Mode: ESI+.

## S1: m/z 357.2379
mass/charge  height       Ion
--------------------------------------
67.0548      4.90         C5H7+
69.0705      3.34
95.0496      2.59
96.0812      5.37         C6H10N+
114.0916     100.00       C6H12NO+
115.0949     4.06
128.9535     4.07
132.1020     3.26
208.1332     15.04        C12H18NO2+
227.1755     4.24         C12H23N2O2+
228.1598     7.12         C12H22NO3+
272.2864     2.31
321.2158     2.39
339.2277     20.95        C18H31N2O4+ (loss of H2O)
339.2479     4.82
357.2381     8.17         C18H33N2O5+ precursor
What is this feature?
Likely formula C18H32N2O5 ([M+H]+, ion C18H33N2O5+). Likely class: Fatty Acyls. Retention 183 s. Collision energy 35.

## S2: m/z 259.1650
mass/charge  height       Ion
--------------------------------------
96.0812      7.91         C6H10N+
100.0761     2.85
101.0602     2.80
111.0443     2.67
114.0916     100.00       C6H12NO+
128.0707     4.04         C6H10NO2+
131.1180     3.80
206.1175     4.11         C12H16NO2+ (loss of 2 H2O + NH3)
224.1279     6.25         C12H18NO3+ (loss of H2O + NH3)
241.1545     22.12        C12H21N2O3+ (loss of H2O)
242.1385     4.35         C12H20NO4+ (loss of NH3)
259.1654     16.31        C12H23N2O4+ precursor
Identity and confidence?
Composition C12H23N2O4+; not identified further. Likely class: Fatty Acyls. Retention 230 s. Collision energy 35.

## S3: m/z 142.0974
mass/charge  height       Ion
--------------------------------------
55.0550      10.19        C4H7+ (loss of C2H5N3O)
82.0657      100.00       C5H8N+ (loss of CH4N2O)
82.9742      12.24
83.0860      10.65
96.0529      11.18
98.0764      11.11
106.9632     9.78
114.0917     18.33
125.0964     10.63
What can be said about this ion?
Composition C6H12N3O+; not identified further. Retention 213 s. Collision energy 35.

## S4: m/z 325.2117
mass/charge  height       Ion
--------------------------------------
69.0707      3.23
96.0813      3.41
98.0606      11.66        C5H8NO+
110.0605     11.15        C6H8NO+
114.0916     37.50        C6H12NO+
132.1024     8.56         C6H14NO2+
152.1071     78.03        C9H14NO+
157.0492     3.97
166.1228     4.46         C10H16NO+
176.1074     14.25        C11H14NO+
193.1340     9.44         C11H17N2O+
194.1178     100.00       C11H16NO2+
195.1220     4.17
198.7823     2.72
284.2954     4.16
307.1665     4.41
307.2014     7.29
325.2120     50.10        C17H29N2O4+ precursor
What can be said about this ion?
Likely formula C17H28N2O4 ([M+H]+, ion C17H29N2O4+). Retention 175 s. Collision energy 35.
Chance of each structure for C17H28N2O4 [M+H]+: C#CCCC(=O)NCCCCCC(=O)NCCCCCC(=O)O (in silico) 0.10; other 0.90

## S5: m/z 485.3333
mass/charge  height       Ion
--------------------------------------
69.0705      4.81         C5H9+
96.0812      10.87        C6H10N+
114.0916     100.00       C6H12NO+
131.1180     4.10         C6H15N2O+
132.1019     2.32
209.1653     6.58         C12H21N2O+
218.0517     6.40
226.1916     3.42
227.1753     26.20        C12H23N2O2+
228.1592     20.35        C12H22NO3+
244.2018     5.33         C12H26N3O2+
339.2742     2.72
340.2592     22.73
341.2429     11.46
379.7004     2.48
467.3228     20.34        C24H43N4O5+ (loss of H2O)
468.3063     4.37
485.3335     59.77        C24H45N4O6+ precursor
What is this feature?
Likely formula C24H44N4O6 ([M+H]+, ion C24H45N4O6+). Likely class: Carboxylic acids and derivatives. Retention 207 s. Collision energy 35.

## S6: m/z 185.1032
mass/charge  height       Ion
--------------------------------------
56.0503      2.00
99.0557      100.00       C4H7N2O+ (loss of C3H6N2O)
What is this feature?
Composition C7H13N4O2+; not identified further. Retention 168 s. Collision energy 35.

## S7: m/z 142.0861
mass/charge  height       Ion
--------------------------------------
56.0503      2.23
58.0295      2.30
69.0705      17.19        C5H9+ (loss of C2H3NO2)
79.0549      11.98        C6H7+ (loss of CH5NO2)
81.0704      3.80
96.0528      2.67
96.0813      20.48        C6H10N+ (loss of CH2O2)
97.0651      5.76         C6H9O+ (loss of CH3NO)
98.0968      2.64
114.0916     100.00       C6H12NO+ (loss of CO)
114.8850     2.10
124.0759     5.11         C7H10NO+ (loss of H2O)
142.0863     45.95        C7H12NO2+ precursor
Annotation?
Composition C7H12NO2+; not identified further. Retention 149 s. Collision energy 35.

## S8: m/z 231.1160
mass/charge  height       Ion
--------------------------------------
55.0550      4.11         C4H7+
69.0705      2.37
96.0813      2.21
101.0602     3.41
114.0916     100.00       C6H12NO+
131.1180     28.86        C6H15N2O+ (loss of C4H4OS)
141.0004     2.73
213.1597     25.83
214.0899     2.91
214.1437     14.92
Which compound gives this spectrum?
Composition C10H19N2O2S+; not identified further. Retention 169 s. Collision energy 35.

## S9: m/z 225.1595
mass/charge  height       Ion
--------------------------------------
67.0550      5.73         C5H7+
69.0706      27.66        C5H9+
73.0655      3.38         C4H9O+
84.0814      9.57         C5H10N+
94.0657      4.30         C6H8N+
95.0496      7.14         C6H7O+
96.0813      19.68        C6H10N+
97.0653      4.25         C6H9O+
111.0920     21.31        C6H11N2+
112.0760     32.76        C6H10NO+
113.1077     10.75        C6H13N2+
114.0916     38.96        C6H12NO+
115.0757     6.35         C6H11O2+
196.1333     10.06        C11H18NO2+ (loss of CH3N)
207.1494     5.27         C12H19N2O+ (loss of H2O)
208.1334     12.18        C12H18NO2+ (loss of NH3)
208.1810     3.31
225.1597     100.00       C12H21N2O2+ precursor
Best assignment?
Composition C12H21N2O2+; not identified further. Retention 163 s. Collision energy 35.

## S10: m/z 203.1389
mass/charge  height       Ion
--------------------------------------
50.9054      4.49
57.0844      5.09
62.0608      4.29         C2H8NO+
86.0970      100.00       C5H12N+
102.0916     8.89         C5H12NO+
105.0701     6.02         C8H9+ (loss of CH10N2O3)
114.0915     28.56        C6H12NO+ (loss of C3H7NO2)
128.9535     46.53
132.1020     32.69        C6H14NO2+ (loss of C3H5NO)
144.9276     16.82
157.1340     7.70         C8H17N2O+ (loss of CH2O2)
161.0961     54.74
175.1126     6.32
185.0961     5.91
186.1125     6.07         C9H16NO3+ (loss of NH3)
203.1398     15.10        C9H19N2O3+ precursor
Best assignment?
Likely formula C9H18N2O3 ([M+H]+, ion C9H19N2O3+). Likely class: Carboxylic acids and derivatives. Retention 191 s. Collision energy 35.
Chance of each structure for C9H18N2O3 [M+H]+: Ala-Ile, CCC(C)C(NC(=O)C(C)N)C(=O)O 0.11; Ala-Leu, CC(C)CC(NC(=O)C(C)N)C(=O)O 0.06; other 0.83

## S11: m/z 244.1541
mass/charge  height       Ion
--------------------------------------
67.0549      9.06         C5H7+
85.0654      3.24
95.0496      2.27
114.0916     100.00       C6H12NO+
115.0949     5.46
132.1022     2.91
226.1076     2.22
244.1545     7.82         C12H22NO4+ precursor
What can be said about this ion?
Composition C12H22NO4+; not identified further. Retention 188 s. Collision energy 35.

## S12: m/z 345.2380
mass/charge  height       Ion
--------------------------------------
59.0611      3.92
69.0705      5.44         C5H9+
83.0497      2.89
96.0813      8.26         C6H10N+
97.0654      2.85
114.0916     100.00       C6H12NO+
115.0758     3.29
124.9999     5.60
132.1020     14.11        C6H14NO2+
149.9926     2.71
220.8057     2.54
227.1754     5.13         C12H23N2O2+
228.1592     39.77        C12H22NO3+
242.2393     3.50
245.1858     62.30        C12H25N2O3+
327.2277     61.04        C17H31N2O4+ (loss of H2O)
332.1822     2.26
345.2382     29.96        C17H33N2O5+ precursor
What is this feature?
Likely formula C17H32N2O5 ([M+H]+, ion C17H33N2O5+). Retention 197 s. Collision energy 35.

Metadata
Acquired on: Q Exactive
Time: 0 hours
Treatment: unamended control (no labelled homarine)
Method: HILIC positive mode DDA
Latitude and longitude as deposited: 48.15 N, 123.01 W
Setting: Puget Sound seawater, 8 m depth, summer
Material: marine particulate matter on filter
Study: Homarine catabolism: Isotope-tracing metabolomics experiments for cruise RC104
